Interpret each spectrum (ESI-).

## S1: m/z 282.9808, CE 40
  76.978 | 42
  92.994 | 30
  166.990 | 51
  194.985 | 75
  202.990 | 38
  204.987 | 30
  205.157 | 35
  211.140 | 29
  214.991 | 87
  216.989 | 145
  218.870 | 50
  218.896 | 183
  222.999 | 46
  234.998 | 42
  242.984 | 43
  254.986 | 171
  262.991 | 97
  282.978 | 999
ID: No annotation. tR 7.3 min.

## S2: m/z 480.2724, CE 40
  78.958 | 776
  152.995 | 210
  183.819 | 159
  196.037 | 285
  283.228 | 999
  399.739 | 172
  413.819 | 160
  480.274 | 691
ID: Composition C22H43NO8P-; not identified further. Likely class: Glycerophospholipids. Confidence 0.99. tR 7.6 min.
Peak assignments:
- 480.274 C22H43NO8P- precursor
- 283.228 C17H31O3- (C5H12NO5P lost)
- 152.995 C3H6O5P-
- 78.958 O3P-

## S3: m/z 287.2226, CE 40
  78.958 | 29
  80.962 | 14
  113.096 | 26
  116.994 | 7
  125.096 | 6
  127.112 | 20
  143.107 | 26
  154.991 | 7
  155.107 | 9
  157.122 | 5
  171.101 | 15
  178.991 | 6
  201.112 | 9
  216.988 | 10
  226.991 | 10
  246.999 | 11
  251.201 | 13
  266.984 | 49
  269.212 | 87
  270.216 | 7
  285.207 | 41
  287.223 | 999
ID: Composition C16H31O4-; not identified further. Confidence 1.00. tR 7.0 min.
Peak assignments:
- 287.223 C16H31O4- precursor
- 269.212 C16H29O3- (H2O lost)
- 251.201 C16H27O2- (2 H2O lost)
- 201.112 C10H17O4- (C6H14 lost)
- 171.101 C9H15O3- (C7H16O lost)
- 157.122 C9H17O2- (C7H14O2 lost)
- 155.107 C9H15O2- (C7H16O2 lost)
- 143.107 C8H15O2- (C8H16O2 lost)
- 127.112 C8H15O- (C8H16O3 lost)
- 125.096 C8H13O- (C8H18O3 lost)
- 113.096 C7H13O- (C9H18O3 lost)

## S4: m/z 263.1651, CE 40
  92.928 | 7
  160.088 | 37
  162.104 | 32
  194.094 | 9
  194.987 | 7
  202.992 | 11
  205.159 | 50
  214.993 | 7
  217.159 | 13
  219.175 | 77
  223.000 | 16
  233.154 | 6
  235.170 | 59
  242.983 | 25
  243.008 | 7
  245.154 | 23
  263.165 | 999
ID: Composition C16H23O3-; not identified further. Confidence 1.00. tR 6.8 min.
Peak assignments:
- 263.165 C16H23O3- precursor
- 245.154 C16H21O2- (H2O lost)
- 235.170 C15H23O2- (CO lost)
- 233.154 C15H21O2- (CH2O lost)
- 219.175 C15H23O- (CO2 lost)
- 217.159 C15H21O- (CH2O2 lost)
- 205.159 C14H21O- (C2H2O2 lost)

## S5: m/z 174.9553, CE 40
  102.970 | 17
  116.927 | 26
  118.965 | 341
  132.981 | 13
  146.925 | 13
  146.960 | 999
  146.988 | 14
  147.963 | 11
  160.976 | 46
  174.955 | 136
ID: Not annotated. tR 6.9 min.

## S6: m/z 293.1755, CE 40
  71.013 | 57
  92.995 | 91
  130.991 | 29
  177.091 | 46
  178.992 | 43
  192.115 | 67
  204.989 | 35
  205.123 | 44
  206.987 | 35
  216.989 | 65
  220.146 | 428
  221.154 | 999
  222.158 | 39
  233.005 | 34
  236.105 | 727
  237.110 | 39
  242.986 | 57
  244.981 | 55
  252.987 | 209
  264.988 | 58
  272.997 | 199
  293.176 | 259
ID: The ion is best explained as C17H25O4-. tR 6.7 min.
Peak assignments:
- 293.176 C17H25O4- precursor
- 221.154 C14H21O2- (C3H4O2 lost)
- 205.123 C13H17O2- (C4H8O2 lost)
- 177.091 C11H13O2- (C6H12O2 lost)
- 71.013 C3H3O2-

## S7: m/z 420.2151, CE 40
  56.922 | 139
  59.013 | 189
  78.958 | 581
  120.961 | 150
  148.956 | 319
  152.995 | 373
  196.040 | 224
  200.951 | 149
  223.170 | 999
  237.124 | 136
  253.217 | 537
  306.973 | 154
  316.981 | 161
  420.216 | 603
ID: Composition C19H35NO7P-; not identified further. Likely class: Glycerophospholipids. Confidence 0.94. tR 7.6 min.
Peak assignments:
- 420.216 C19H35NO7P- precursor
- 253.217 C16H29O2- (C3H6NO5P lost)
- 237.124 C10H22O4P- (C9H13NO3 lost)
- 223.170 C14H23O2- (C5H12NO5P lost)
- 152.995 C3H6O5P-
- 78.958 O3P-
- 59.013 C2H3O2-

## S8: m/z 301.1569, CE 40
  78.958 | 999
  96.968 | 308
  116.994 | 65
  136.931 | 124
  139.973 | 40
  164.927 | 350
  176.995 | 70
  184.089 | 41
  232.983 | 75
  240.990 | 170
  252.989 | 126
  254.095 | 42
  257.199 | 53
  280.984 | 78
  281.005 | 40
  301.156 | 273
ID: Likely formula C15H27O4P ([M-H]-, ion C15H26O4P-). Confidence 0.97. tR 7.8 min.
Candidates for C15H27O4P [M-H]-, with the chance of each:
- farnesyl monophosphate, CC(C)=CCCC(C)=CCCC(C)=CCOP(=O)(O)O: 8%
- CC1=C(COP(=O)(O)O)C2(C)CCCC(C)(C)C2CC1: 3%
- other: 89%
Peak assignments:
- 301.156 C15H26O4P- precursor
- 96.968 H2O4P-
- 78.958 O3P-

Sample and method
Organism: Edwardsiella tarda
Instrument: Agilent 6470A
Sample: material: Bacterial cells; time: 5 h; medium: M9 minimal medium; strain: ATCC 15947; treatment: exogenous L-arginine; chromatography: Normal phase; Agilent ZORBAX Eclipse Plus C18 (100 x 2.1 mm, 3.5 µm)
Data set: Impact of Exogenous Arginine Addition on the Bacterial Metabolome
